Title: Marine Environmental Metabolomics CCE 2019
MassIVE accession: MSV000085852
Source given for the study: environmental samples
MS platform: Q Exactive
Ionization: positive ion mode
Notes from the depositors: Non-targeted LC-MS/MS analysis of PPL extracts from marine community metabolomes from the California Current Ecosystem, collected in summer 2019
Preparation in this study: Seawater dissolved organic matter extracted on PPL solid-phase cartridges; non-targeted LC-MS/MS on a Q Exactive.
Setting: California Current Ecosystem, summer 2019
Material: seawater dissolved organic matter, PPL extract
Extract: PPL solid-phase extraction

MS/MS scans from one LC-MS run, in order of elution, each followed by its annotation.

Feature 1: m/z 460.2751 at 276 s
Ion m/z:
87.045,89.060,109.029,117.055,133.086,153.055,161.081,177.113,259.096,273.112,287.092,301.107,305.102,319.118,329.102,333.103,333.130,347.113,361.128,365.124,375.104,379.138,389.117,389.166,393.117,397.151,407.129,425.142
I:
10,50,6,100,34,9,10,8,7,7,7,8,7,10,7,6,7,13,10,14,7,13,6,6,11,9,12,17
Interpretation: Ion C19H42NO11+, likely [M+NH4]+ of C19H38O11; structure open.
Peaks: 177.113 = C8H17O4+; 161.081 = C7H13O4+; 153.055 = C8H9O3+; 133.086 = C6H13O3+; 117.055 = C5H9O3+; 109.029 = C6H5O2+; 89.060 = C4H9O2+; 87.045 = C4H7O2+
Possible structures for C19H38O11 [M+NH4]+ (probability): COC(=O)COCCOCCOCCOCCOCCOCCOCCOCCO (0.23); O=C(O)CCOCCOCCOCCOCCOCCOCCOCCOCCO (0.07); not listed (0.70)

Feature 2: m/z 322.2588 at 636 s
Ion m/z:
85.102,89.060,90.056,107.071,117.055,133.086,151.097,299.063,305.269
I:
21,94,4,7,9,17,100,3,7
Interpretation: Ion C16H36NO5+, likely [M+NH4]+ of C16H32O5; structure open.
Peaks: 151.097 = C6H15O4+; 133.086 = C6H13O3+; 117.055 = C5H9O3+; 107.071 = C4H11O3+; 89.060 = C4H9O2+; 85.102 = C6H13+
Possible structures for C16H32O5 [M+NH4]+ (probability): CCCCCCCCCOCCOCCOCCOC=O (in silico) (0.16); not listed (0.84)

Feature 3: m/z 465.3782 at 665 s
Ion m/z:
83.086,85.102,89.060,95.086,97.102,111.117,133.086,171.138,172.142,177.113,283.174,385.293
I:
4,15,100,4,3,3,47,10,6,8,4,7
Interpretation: Ion C25H53O7+, likely [M+H]+ of C25H52O7; structure open. Class: Organooxygen compounds.
Peaks: 171.138 = C10H19O2+; 85.102 = C6H13+; 83.086 = C6H11+
Possible structures for C25H52O7 [M+H]+ (probability): CCCCCCCCCCCCCOCCOCCOCCOCCOCCOCCO (0.30); CC(C)CCCCCCCCCCOCCOCCOCCOCCOCCOCCO (0.05); not listed (0.65)

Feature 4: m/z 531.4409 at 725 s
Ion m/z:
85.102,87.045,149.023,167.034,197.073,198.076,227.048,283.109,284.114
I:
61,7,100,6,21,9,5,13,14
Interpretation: Composition C34H59O4+; not identified further.
Peaks: 167.034 = C8H7O4+; 149.023 = C8H5O3+; 87.045 = C4H7O2+; 85.102 = C6H13+
